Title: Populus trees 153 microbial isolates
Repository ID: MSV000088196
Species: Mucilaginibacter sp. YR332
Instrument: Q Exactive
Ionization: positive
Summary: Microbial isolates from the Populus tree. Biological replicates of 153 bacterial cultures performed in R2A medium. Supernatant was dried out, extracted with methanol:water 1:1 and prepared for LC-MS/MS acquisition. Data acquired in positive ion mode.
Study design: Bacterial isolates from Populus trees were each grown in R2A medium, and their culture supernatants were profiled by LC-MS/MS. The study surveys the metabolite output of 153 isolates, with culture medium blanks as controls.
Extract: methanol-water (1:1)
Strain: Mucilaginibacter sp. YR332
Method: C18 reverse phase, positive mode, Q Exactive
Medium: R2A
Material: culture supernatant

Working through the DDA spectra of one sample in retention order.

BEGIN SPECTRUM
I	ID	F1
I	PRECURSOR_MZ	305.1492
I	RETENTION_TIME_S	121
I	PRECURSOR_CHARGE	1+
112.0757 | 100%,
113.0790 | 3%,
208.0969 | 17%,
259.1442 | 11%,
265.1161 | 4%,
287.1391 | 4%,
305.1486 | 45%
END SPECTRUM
Likely formula C16H20N2O4 ([M+H]+, ion C16H21N2O4+). Class: Carboxylic acids and derivatives.
Ranked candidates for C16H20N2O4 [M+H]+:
- CC(=O)N1CCCC1C(=O)NC(Cc1ccccc1)C(=O)O 0.23
- CC(=O)NC(Cc1ccccc1)C(=O)N1CCCC1C(=O)O 0.04
- none of these 0.73
Annotated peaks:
- 305.1486 = precursor
- 287.1391 = C16H19N2O3+ loss of H2O
- 259.1442 = C15H19N2O2+ loss of CH2O2
- 208.0969 = C11H14NO3+ loss of C5H7NO
- 112.0757 = C6H10NO+ loss of C10H11NO3

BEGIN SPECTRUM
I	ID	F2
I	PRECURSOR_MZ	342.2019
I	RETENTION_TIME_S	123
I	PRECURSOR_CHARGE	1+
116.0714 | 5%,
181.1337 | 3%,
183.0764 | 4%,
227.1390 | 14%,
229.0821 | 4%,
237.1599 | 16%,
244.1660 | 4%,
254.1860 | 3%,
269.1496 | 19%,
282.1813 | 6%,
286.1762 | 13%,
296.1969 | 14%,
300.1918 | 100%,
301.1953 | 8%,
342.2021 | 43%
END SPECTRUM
Likely formula C16H27N3O5 ([M+H]+, ion C16H28N3O5+).
Annotated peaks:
- 342.2021 = precursor
- 300.1918 = C14H26N3O4+ loss of C2H2O
- 296.1969 = C15H26N3O3+ loss of CH2O2
- 286.1762 = C13H24N3O4+ loss of C3H4O
- 282.1813 = C14H24N3O3+ loss of C2H4O2
- 269.1496 = C13H21N2O4+ loss of C3H7NO
- 244.1660 = C11H22N3O3+ loss of C5H6O2
- 237.1599 = C13H21N2O2+ loss of C3H7NO3
- 229.0821 = C9H13N2O5+ loss of C7H15N
- 227.1390 = C11H19N2O3+ loss of C5H9NO2
- 183.0764 = C8H11N2O3+ loss of C8H17NO2
- 116.0714 = C5H10NO2+

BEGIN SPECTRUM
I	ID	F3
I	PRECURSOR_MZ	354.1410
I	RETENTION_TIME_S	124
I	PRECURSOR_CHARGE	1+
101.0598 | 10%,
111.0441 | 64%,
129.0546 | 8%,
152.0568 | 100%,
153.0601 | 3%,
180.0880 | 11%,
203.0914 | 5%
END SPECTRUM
Likely formula C14H19N5O6 ([M+H]+, ion C14H20N5O6+).
Annotated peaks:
- 203.0914 = C9H15O5+ loss of C5H5N5O
- 180.0880 = C7H10N5O+ loss of C7H10O5
- 152.0568 = C5H6N5O+
- 129.0546 = C6H9O3+
- 111.0441 = C6H7O2+
- 101.0598 = C5H9O2+

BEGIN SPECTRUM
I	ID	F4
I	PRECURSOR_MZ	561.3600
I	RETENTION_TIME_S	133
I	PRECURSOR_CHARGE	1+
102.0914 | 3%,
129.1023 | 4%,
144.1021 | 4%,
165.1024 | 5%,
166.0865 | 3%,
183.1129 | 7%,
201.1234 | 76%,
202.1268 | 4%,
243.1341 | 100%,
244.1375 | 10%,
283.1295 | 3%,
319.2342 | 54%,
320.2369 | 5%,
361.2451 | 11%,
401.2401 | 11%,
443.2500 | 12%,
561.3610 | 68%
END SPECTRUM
deferoxamine, C25H48N6O8, [M+H]+, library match (level 2). SMILES CC(=O)N(O)CCCCCNC(=O)CCC(=O)N(O)CCCCCNC(=O)CCC(=O)N(O)CCCCCN. Class: Organic acids and derivatives > Carboxylic acids and derivatives.
Annotated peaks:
- 561.3610 = precursor
- 443.2500 = C20H35N4O7+ loss of C5H14N2O
- 401.2401 = C18H33N4O6+ loss of C7H16N2O2
- 361.2451 = C16H33N4O5+
- 319.2342 = C14H31N4O4+
- 243.1341 = C11H19N2O4+
- 201.1234 = C9H17N2O3+
- 183.1129 = C9H15N2O2+
- 166.0865 = C9H12NO2+
- 165.1024 = C9H13N2O+
- 144.1021 = C7H14NO2+
- 102.0914 = C5H12NO+

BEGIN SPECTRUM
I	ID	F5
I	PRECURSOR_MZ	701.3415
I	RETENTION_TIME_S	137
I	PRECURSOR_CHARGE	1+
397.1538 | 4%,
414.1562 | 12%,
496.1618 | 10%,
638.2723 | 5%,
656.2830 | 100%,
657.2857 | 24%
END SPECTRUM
No annotation.

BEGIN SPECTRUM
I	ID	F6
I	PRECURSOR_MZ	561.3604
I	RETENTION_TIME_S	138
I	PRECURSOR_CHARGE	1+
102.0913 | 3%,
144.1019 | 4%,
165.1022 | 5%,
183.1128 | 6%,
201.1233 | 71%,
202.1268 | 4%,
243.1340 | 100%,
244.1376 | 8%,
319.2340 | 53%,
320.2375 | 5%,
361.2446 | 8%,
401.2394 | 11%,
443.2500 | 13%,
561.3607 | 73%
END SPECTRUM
C25H48N6O8, seen as [M+H]+. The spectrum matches deferoxamine, CC(=O)N(O)CCCCCNC(=O)CCC(=O)N(O)CCCCCNC(=O)CCC(=O)N(O)CCCCCN (MSI level 2). Class: Carboxylic acids and derivatives.
Annotated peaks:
- 561.3607 = precursor
- 443.2500 = C20H35N4O7+ loss of C5H14N2O
- 401.2394 = C18H33N4O6+ loss of C7H16N2O2
- 361.2446 = C16H33N4O5+
- 319.2340 = C14H31N4O4+
- 243.1340 = C11H19N2O4+
- 201.1233 = C9H17N2O3+
- 183.1128 = C9H15N2O2+
- 165.1022 = C9H13N2O+
- 144.1019 = C7H14NO2+
- 102.0913 = C5H12NO+

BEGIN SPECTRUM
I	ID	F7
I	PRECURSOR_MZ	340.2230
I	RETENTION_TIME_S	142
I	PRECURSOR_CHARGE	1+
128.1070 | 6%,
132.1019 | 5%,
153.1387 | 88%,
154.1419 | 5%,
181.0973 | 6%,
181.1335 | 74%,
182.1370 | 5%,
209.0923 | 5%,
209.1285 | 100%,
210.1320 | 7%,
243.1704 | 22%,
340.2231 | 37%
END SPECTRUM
Likely formula C17H29N3O4 ([M+H]+, ion C17H30N3O4+).
Annotated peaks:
- 340.2231 = precursor
- 243.1704 = C12H23N2O3+ loss of C5H7NO
- 209.1285 = C11H17N2O2+ loss of C6H13NO2
- 209.0923 = C10H13N2O3+ loss of C7H17NO
- 181.1335 = C10H17N2O+ loss of C7H13NO3
- 181.0973 = C9H13N2O2+ loss of C8H17NO2
- 153.1387 = C9H17N2+ loss of C8H13NO4
- 132.1019 = C6H14NO2+
- 128.1070 = C7H14NO+

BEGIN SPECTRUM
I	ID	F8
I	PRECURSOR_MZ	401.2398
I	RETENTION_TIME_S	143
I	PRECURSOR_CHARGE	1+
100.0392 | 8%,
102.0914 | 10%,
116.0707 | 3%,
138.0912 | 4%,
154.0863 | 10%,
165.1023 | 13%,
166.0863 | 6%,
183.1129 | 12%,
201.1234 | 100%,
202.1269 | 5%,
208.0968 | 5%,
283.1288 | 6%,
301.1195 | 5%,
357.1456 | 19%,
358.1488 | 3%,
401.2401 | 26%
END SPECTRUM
C18H32N4O6, [M+H]+: Bisucaberin or an isomer (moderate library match). O=C1CCC(=O)N(O)CCCCCNC(=O)CCC(=O)N(O)CCCCCN1. Belongs to Macrolactams.
Annotated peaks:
- 401.2401 = precursor
- 283.1288 = C13H19N2O5+ loss of C5H14N2O
- 201.1234 = C9H17N2O3+
- 183.1129 = C9H15N2O2+
- 166.0863 = C9H12NO2+
- 165.1023 = C9H13N2O+
- 154.0863 = C8H12NO2+
- 138.0912 = C8H12NO+
- 100.0392 = C4H6NO2+

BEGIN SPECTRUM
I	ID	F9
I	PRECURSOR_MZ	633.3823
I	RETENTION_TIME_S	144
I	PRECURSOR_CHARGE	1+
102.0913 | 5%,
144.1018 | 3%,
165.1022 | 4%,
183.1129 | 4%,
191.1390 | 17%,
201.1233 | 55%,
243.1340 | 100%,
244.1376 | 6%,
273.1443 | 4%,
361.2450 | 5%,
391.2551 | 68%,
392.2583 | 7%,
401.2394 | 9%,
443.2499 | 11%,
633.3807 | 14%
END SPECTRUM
Likely formula C28H52N6O10 ([M+H]+, ion C28H53N6O10+).
Ranked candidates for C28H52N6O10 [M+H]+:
- CC(=O)N(O)CCCCCNC(=O)CCC(=O)N(O)CCCCCNC(=O)CCC(=O)N(O)CCCCCNC(=O)C(C)O (in silico) 0.20
- none of these 0.80
Annotated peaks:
- 633.3807 = precursor
- 443.2499 = C20H35N4O7+ loss of C8H18N2O3
- 391.2551 = C17H35N4O6+
- 361.2450 = C16H33N4O5+
- 273.1443 = C12H21N2O5+
- 243.1340 = C11H19N2O4+
- 201.1233 = C9H17N2O3+
- 191.1390 = C8H19N2O3+
- 183.1129 = C9H15N2O2+
- 102.0913 = C5H12NO+

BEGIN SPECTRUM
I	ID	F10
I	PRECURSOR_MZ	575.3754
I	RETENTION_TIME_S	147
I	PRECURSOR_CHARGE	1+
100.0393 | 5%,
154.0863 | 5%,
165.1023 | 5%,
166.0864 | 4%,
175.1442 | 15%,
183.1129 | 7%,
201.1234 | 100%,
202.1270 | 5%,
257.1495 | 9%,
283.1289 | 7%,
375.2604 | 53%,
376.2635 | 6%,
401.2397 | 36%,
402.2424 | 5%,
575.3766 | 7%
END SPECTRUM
Likely formula C26H50N6O8 ([M+H]+, ion C26H51N6O8+). Class: Fatty Acyls.
Ranked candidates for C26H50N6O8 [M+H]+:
- CCC(=O)N(O)CCCCCNC(=O)CCC(=O)N(O)CCCCCNC(=O)CCC(=O)N(O)CCCCCN 0.45
- CC(=O)N(O)CCCCCCNC(=O)CCC(=O)N(O)CCCCCNC(=O)CCC(=O)N(O)CCCCCN (in silico) 0.05
- none of these 0.50
Annotated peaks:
- 575.3766 = precursor
- 401.2397 = C18H33N4O6+ loss of C8H18N2O2
- 375.2604 = C17H35N4O5+
- 283.1289 = C13H19N2O5+
- 257.1495 = C12H21N2O4+
- 201.1234 = C9H17N2O3+
- 183.1129 = C9H15N2O2+
- 175.1442 = C8H19N2O2+
- 165.1023 = C9H13N2O+
- 154.0863 = C8H12NO2+
- 100.0393 = C4H6NO2+

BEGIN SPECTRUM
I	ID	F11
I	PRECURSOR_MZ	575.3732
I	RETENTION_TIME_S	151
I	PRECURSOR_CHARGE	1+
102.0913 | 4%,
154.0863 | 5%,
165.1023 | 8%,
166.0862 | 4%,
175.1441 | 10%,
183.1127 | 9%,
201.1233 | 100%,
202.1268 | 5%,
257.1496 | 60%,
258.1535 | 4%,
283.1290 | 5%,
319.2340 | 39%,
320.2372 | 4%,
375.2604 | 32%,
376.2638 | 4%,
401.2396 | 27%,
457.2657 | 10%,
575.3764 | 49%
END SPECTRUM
Likely formula C26H50N6O8 ([M+H]+, ion C26H51N6O8+). Class: Fatty Acyls.
Ranked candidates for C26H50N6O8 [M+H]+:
- CCC(=O)N(O)CCCCCNC(=O)CCC(=O)N(O)CCCCCNC(=O)CCC(=O)N(O)CCCCCN 0.45
- CC(=O)N(O)CCCCCCNC(=O)CCC(=O)N(O)CCCCCNC(=O)CCC(=O)N(O)CCCCCN (in silico) 0.05
- none of these 0.50
Annotated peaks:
- 575.3764 = precursor
- 457.2657 = C21H37N4O7+ loss of C5H14N2O
- 401.2396 = C18H33N4O6+ loss of C8H18N2O2
- 375.2604 = C17H35N4O5+
- 319.2340 = C14H31N4O4+
- 283.1290 = C13H19N2O5+
- 257.1496 = C12H21N2O4+
- 201.1233 = C9H17N2O3+
- 183.1127 = C9H15N2O2+
- 175.1441 = C8H19N2O2+
- 165.1023 = C9H13N2O+
- 154.0863 = C8H12NO2+

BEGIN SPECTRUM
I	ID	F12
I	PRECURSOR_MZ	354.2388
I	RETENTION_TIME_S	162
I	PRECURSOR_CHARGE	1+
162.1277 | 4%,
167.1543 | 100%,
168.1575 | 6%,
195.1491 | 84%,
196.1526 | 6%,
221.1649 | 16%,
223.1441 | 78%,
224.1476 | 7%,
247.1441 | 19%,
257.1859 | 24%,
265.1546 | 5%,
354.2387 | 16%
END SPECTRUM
Likely formula C18H31N3O4 ([M+H]+, ion C18H32N3O4+). Class: Carboxylic acids and derivatives.
Annotated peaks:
- 354.2387 = precursor
- 265.1546 = C14H21N2O3+ loss of C4H11NO
- 257.1859 = C13H25N2O3+ loss of C5H7NO
- 223.1441 = C12H19N2O2+ loss of C6H13NO2
- 221.1649 = C13H21N2O+ loss of C5H11NO3
- 195.1491 = C11H19N2O+ loss of C7H13NO3
- 167.1543 = C10H19N2+ loss of C8H13NO4

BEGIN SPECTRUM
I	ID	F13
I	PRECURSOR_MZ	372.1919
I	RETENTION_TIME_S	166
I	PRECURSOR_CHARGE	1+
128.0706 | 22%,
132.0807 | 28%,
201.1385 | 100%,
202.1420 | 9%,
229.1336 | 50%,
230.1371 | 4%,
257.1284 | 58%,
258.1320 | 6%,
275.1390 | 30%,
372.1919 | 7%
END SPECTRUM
Likely formula C20H25N3O4 ([M+H]+, ion C20H26N3O4+). Class: Carboxylic acids and derivatives.
Annotated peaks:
- 372.1919 = precursor
- 275.1390 = C15H19N2O3+ loss of C5H7NO
- 257.1284 = C15H17N2O2+ loss of C5H9NO2
- 229.1336 = C14H17N2O+ loss of C6H9NO3
- 201.1385 = C13H17N2+ loss of C7H9NO4
- 132.0807 = C9H10N+
- 128.0706 = C6H10NO2+

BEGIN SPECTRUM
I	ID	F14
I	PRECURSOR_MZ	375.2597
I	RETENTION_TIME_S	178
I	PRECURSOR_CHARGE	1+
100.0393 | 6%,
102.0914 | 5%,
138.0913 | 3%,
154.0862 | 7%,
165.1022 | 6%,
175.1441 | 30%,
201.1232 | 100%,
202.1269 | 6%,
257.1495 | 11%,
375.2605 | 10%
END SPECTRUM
Likely formula C17H34N4O5 ([M+H]+, ion C17H35N4O5+).
Ranked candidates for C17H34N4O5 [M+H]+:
- CCC(=O)N(O)CCCCCNC(=O)CCC(=O)N(O)CCCCCN (in silico) 0.19
- none of these 0.81
Annotated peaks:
- 375.2605 = precursor
- 257.1495 = C12H21N2O4+ loss of C5H14N2O
- 201.1232 = C9H17N2O3+ loss of C8H18N2O2
- 175.1441 = C8H19N2O2+
- 165.1022 = C9H13N2O+
- 154.0862 = C8H12NO2+
- 102.0914 = C5H12NO+
- 100.0393 = C4H6NO2+

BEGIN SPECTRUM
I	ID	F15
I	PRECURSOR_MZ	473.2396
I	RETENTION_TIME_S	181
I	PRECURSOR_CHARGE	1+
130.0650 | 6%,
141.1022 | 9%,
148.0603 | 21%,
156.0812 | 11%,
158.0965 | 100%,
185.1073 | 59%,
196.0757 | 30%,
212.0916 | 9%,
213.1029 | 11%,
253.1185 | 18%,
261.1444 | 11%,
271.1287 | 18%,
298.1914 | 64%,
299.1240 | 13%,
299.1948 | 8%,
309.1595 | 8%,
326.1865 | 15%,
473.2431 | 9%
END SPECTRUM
Likely formula C24H32N4O6 ([M+H]+, ion C24H33N4O6+).
Annotated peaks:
- 473.2431 = precursor
- 326.1865 = C19H24N3O2+ loss of C5H9NO4
- 309.1595 = C19H21N2O2+ loss of C5H12N2O4
- 299.1240 = C13H19N2O6+ loss of C11H14N2
- 298.1914 = C18H24N3O+ loss of C6H9NO5
- 271.1287 = C12H19N2O5+
- 261.1444 = C11H21N2O5+
- 253.1185 = C12H17N2O4+
- 213.1029 = C13H13N2O+
- 212.0916 = C10H14NO4+
- 196.0757 = C13H10NO+
- 185.1073 = C12H13N2+
- 158.0965 = C11H12N+
- 156.0812 = C11H10N+
- 148.0603 = C5H10NO4+
- 141.1022 = C7H13N2O+
- 130.0650 = C9H8N+

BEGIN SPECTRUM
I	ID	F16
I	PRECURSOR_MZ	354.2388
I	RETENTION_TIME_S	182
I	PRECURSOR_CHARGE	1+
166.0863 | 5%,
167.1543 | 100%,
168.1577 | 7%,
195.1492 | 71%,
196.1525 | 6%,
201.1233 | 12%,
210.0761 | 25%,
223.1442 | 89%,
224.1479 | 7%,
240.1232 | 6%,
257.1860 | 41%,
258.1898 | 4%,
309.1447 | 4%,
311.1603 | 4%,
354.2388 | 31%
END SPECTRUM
Likely formula C18H31N3O4 ([M+H]+, ion C18H32N3O4+). Class: Carboxylic acids and derivatives.
Annotated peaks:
- 354.2388 = precursor
- 257.1860 = C13H25N2O3+ loss of C5H7NO
- 240.1232 = C12H18NO4+ loss of C6H14N2
- 223.1442 = C12H19N2O2+ loss of C6H13NO2
- 210.0761 = C10H12NO4+ loss of C8H20N2
- 201.1233 = C9H17N2O3+ loss of C9H15NO
- 195.1492 = C11H19N2O+ loss of C7H13NO3
- 167.1543 = C10H19N2+ loss of C8H13NO4
- 166.0863 = C9H12NO2+ loss of C9H20N2O2

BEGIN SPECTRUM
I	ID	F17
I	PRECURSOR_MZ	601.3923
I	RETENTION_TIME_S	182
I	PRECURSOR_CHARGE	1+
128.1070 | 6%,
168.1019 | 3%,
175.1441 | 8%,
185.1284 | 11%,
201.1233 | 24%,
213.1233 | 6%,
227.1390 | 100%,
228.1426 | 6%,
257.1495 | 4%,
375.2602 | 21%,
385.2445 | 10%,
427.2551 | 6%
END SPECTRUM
Likely formula C28H52N6O8 ([M+H]+, ion C28H53N6O8+).
Ranked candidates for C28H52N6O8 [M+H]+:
- CCC(=O)NCCCCCN(O)C(=O)CCC(=O)NCCCCCN(O)C(=O)CCC(=O)NCCCCCNC(C)=O (in silico) 0.17
- CC(=O)NCCCCCNC(=O)CCC(=O)N(O)CCCCCNC(=O)CCC(=O)NCCCCCNC(=O)CCO 0.06
- none of these 0.77
Annotated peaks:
- 427.2551 = C20H35N4O6+ loss of C8H18N2O2
- 385.2445 = C18H33N4O5+
- 375.2602 = C17H35N4O5+
- 227.1390 = C11H19N2O3+
- 213.1233 = C10H17N2O3+
- 201.1233 = C9H17N2O3+
- 185.1284 = C9H17N2O2+
- 175.1441 = C8H19N2O2+
- 128.1070 = C7H14NO+

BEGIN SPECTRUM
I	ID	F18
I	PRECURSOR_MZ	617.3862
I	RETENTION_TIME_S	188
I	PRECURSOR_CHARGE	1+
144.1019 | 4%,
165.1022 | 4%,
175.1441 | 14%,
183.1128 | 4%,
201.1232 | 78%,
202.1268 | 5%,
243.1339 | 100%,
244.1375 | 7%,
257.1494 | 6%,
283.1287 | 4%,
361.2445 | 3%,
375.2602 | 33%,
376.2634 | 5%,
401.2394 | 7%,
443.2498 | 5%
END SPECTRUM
Level 3: related to the [M+H]+ ion of deferoxamine, CC(=O)N(O)CCCCCNC(=O)CCC(=O)N(O)CCCCCNC(=O)CCC(=O)N(O)CCCCCN, with +C3H4O (+56.0262 Da). Formula C28H52N6O9, [M+H]+. The scaffold is a hypothesis.
Annotated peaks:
- 443.2498 = C20H35N4O7+ loss of C8H18N2O2
- 401.2394 = C18H33N4O6+
- 375.2602 = C17H35N4O5+
- 361.2445 = C16H33N4O5+
- 283.1287 = C13H19N2O5+
- 257.1494 = C12H21N2O4+
- 243.1339 = C11H19N2O4+
- 201.1232 = C9H17N2O3+
- 183.1128 = C9H15N2O2+
- 175.1441 = C8H19N2O2+
- 165.1022 = C9H13N2O+
- 144.1019 = C7H14NO2+

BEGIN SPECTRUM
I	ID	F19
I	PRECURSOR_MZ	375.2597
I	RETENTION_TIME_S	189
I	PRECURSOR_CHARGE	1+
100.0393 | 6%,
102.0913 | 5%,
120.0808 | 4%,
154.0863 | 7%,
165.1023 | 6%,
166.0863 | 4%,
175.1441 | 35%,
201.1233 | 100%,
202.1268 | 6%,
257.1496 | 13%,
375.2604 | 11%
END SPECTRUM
Likely formula C17H34N4O5 ([M+H]+, ion C17H35N4O5+).
Ranked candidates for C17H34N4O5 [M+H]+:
- CCC(=O)N(O)CCCCCNC(=O)CCC(=O)N(O)CCCCCN (in silico) 0.19
- none of these 0.81
Annotated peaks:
- 375.2604 = precursor
- 257.1496 = C12H21N2O4+ loss of C5H14N2O
- 201.1233 = C9H17N2O3+ loss of C8H18N2O2
- 175.1441 = C8H19N2O2+
- 166.0863 = C9H12NO2+
- 165.1023 = C9H13N2O+
- 154.0863 = C8H12NO2+
- 120.0808 = C8H10N+
- 102.0913 = C5H12NO+
- 100.0393 = C4H6NO2+

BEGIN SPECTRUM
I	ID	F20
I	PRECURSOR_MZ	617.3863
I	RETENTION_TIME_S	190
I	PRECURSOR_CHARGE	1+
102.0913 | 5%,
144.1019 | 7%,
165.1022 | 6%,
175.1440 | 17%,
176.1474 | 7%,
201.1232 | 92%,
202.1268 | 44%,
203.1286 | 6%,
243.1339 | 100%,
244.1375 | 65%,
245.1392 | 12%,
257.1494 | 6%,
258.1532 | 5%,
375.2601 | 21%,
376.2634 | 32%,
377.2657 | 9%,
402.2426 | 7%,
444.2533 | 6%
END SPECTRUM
Likely formula C28H52N6O9 ([M+H]+, ion C28H53N6O9+). Class: Fatty Acyls.
Ranked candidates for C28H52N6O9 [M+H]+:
- CCC(=O)NCCCCCN(O)C(=O)CCC(=O)NCCCCCN(O)C(=O)CCC(=O)NCCCCCN(O)C(C)=O 0.50
- none of these 0.50
Annotated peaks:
- 375.2601 = C17H35N4O5+
- 257.1494 = C12H21N2O4+
- 243.1339 = C11H19N2O4+
- 201.1232 = C9H17N2O3+
- 175.1440 = C8H19N2O2+
- 165.1022 = C9H13N2O+
- 144.1019 = C7H14NO2+
- 102.0913 = C5H12NO+

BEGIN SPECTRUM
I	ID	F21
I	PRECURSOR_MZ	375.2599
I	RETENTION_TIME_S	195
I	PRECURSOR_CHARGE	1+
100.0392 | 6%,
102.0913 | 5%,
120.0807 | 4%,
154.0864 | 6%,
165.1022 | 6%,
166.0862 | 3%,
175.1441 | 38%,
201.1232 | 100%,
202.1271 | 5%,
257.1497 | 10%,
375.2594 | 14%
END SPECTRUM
Likely formula C17H34N4O5 ([M+H]+, ion C17H35N4O5+).
Ranked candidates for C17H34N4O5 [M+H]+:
- CCC(=O)N(O)CCCCCNC(=O)CCC(=O)N(O)CCCCCN (in silico) 0.19
- none of these 0.81
Annotated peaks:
- 375.2594 = precursor
- 257.1497 = C12H21N2O4+ loss of C5H14N2O
- 201.1232 = C9H17N2O3+ loss of C8H18N2O2
- 175.1441 = C8H19N2O2+
- 165.1022 = C9H13N2O+
- 154.0864 = C8H12NO2+
- 102.0913 = C5H12NO+
- 100.0392 = C4H6NO2+

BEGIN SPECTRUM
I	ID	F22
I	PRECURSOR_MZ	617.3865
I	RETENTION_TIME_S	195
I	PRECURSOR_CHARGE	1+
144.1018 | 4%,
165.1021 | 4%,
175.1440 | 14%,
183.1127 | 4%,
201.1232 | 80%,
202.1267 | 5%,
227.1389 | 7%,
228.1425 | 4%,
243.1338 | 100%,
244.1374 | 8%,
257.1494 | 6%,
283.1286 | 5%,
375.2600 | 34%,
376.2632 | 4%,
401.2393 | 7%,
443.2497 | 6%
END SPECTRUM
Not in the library, but it fragments like deferoxamine (CC(=O)N(O)CCCCCNC(=O)CCC(=O)N(O)CCCCCNC(=O)CCC(=O)N(O)CCCCCN) offset by +56.0262 = +C3H4O. That gives C28H52N6O9 ([M+H]+). The link is tentative.
Annotated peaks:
- 443.2497 = C20H35N4O7+ loss of C8H18N2O2
- 401.2393 = C18H33N4O6+
- 375.2600 = C17H35N4O5+
- 283.1286 = C13H19N2O5+
- 257.1494 = C12H21N2O4+
- 243.1338 = C11H19N2O4+
- 201.1232 = C9H17N2O3+
- 183.1127 = C9H15N2O2+
- 175.1440 = C8H19N2O2+
- 165.1021 = C9H13N2O+
- 144.1018 = C7H14NO2+

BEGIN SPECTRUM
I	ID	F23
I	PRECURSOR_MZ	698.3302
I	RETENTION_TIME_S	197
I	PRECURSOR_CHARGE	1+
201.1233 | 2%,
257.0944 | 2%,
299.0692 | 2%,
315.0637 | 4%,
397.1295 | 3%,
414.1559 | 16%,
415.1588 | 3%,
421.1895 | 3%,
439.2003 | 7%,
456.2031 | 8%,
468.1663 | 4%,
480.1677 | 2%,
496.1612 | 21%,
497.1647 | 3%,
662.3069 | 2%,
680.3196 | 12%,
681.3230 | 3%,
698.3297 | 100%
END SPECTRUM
Ion C35H43F3N7O5+; neutral C35H42F3N7O5, RDBE 17; structure open.
Annotated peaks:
- 698.3297 = precursor
- 680.3196 = C35H41F3N7O4+ loss of H2O
- 662.3069 = C35H39F3N7O3+ loss of 2 H2O
- 480.1677 = C24H23FN5O5+
- 201.1233 = C9H17N2O3+

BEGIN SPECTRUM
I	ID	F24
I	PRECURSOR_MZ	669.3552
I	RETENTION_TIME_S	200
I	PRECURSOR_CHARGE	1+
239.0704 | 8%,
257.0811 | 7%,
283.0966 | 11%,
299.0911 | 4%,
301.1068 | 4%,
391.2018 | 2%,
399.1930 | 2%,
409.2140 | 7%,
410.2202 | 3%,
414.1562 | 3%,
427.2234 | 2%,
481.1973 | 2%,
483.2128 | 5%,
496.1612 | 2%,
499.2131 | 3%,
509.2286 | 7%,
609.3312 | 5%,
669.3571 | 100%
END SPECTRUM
Unknown.

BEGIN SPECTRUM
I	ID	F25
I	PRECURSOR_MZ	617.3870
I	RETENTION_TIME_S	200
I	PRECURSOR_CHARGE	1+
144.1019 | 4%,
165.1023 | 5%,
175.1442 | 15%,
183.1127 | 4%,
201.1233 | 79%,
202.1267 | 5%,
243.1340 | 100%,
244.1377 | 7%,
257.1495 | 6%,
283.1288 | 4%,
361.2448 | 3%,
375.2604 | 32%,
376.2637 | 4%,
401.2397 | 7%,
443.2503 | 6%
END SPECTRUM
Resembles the [M+H]+ spectrum of deferoxamine (CC(=O)N(O)CCCCCNC(=O)CCC(=O)N(O)CCCCCNC(=O)CCC(=O)N(O)CCCCCN, m/z 561.3606); the precursor differs by +C3H4O. Likely C28H52N6O9, observed as [M+H]+. The formula is firmer than the structure.
Annotated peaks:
- 443.2503 = C20H35N4O7+ loss of C8H18N2O2
- 401.2397 = C18H33N4O6+
- 375.2604 = C17H35N4O5+
- 361.2448 = C16H33N4O5+
- 283.1288 = C13H19N2O5+
- 257.1495 = C12H21N2O4+
- 243.1340 = C11H19N2O4+
- 201.1233 = C9H17N2O3+
- 183.1127 = C9H15N2O2+
- 175.1442 = C8H19N2O2+
- 165.1023 = C9H13N2O+
- 144.1019 = C7H14NO2+

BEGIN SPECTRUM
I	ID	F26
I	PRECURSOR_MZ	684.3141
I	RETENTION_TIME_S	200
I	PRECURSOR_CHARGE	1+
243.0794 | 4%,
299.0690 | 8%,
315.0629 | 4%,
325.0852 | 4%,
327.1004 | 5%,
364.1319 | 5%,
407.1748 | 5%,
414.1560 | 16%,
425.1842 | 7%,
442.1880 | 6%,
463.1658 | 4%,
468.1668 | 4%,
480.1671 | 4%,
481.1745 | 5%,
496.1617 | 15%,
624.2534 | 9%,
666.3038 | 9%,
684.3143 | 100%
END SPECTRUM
C34H41F3N7O5+ fits the precursor and fragments; [M+H]+ of C34H40F3N7O5. Structure not assigned.
Annotated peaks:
- 684.3143 = precursor
- 666.3038 = C34H39F3N7O4+ loss of H2O
- 624.2534 = C31H33F3N7O4+ loss of C3H8O
- 496.1617 = C27H23F3N2O4+•
- 481.1745 = C27H24F3N2O3+
- 480.1671 = C24H23FN5O5+
- 468.1668 = C23H23FN5O5+

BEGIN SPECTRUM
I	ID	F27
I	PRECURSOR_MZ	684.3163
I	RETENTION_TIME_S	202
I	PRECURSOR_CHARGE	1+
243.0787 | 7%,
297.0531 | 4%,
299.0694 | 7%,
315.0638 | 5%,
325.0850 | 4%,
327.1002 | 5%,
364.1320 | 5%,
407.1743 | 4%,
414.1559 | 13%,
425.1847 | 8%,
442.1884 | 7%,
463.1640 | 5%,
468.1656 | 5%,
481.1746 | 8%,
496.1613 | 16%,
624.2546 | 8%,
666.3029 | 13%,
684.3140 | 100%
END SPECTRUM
Unknown.

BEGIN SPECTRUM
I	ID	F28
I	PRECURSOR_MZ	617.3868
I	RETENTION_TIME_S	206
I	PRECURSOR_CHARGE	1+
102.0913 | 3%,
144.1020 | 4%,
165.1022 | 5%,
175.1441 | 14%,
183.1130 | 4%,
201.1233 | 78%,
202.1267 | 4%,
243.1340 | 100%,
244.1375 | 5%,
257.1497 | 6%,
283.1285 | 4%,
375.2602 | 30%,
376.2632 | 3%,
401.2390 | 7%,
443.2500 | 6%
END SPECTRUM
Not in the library, but it fragments like deferoxamine (CC(=O)N(O)CCCCCNC(=O)CCC(=O)N(O)CCCCCNC(=O)CCC(=O)N(O)CCCCCN) offset by +56.0262 = +C3H4O. Likely C28H52N6O9, observed as [M+H]+. The formula is firmer than the structure.
Annotated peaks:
- 443.2500 = C20H35N4O7+ loss of C8H18N2O2
- 401.2390 = C18H33N4O6+
- 375.2602 = C17H35N4O5+
- 283.1285 = C13H19N2O5+
- 257.1497 = C12H21N2O4+
- 243.1340 = C11H19N2O4+
- 201.1233 = C9H17N2O3+
- 183.1130 = C9H15N2O2+
- 175.1441 = C8H19N2O2+
- 165.1022 = C9H13N2O+
- 144.1020 = C7H14NO2+
- 102.0913 = C5H12NO+

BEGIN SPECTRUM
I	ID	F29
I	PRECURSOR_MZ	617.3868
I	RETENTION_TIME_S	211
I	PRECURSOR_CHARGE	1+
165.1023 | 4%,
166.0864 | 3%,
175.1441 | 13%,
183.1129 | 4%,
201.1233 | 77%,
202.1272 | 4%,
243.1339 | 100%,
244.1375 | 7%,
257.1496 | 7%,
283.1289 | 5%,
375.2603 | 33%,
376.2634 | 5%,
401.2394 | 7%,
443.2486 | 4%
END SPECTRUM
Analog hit: deferoxamine | CC(=O)N(O)CCCCCNC(=O)CCC(=O)N(O)CCCCCNC(=O)CCC(=O)N(O)CCCCCN | [M+H]+ | delta +56.0262 | +C3H4O. Formula C28H52N6O9, [M+H]+. The formula is firmer than the structure.
Annotated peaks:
- 401.2394 = C18H33N4O6+
- 375.2603 = C17H35N4O5+
- 283.1289 = C13H19N2O5+
- 257.1496 = C12H21N2O4+
- 243.1339 = C11H19N2O4+
- 201.1233 = C9H17N2O3+
- 183.1129 = C9H15N2O2+
- 175.1441 = C8H19N2O2+
- 166.0864 = C9H12NO2+
- 165.1023 = C9H13N2O+
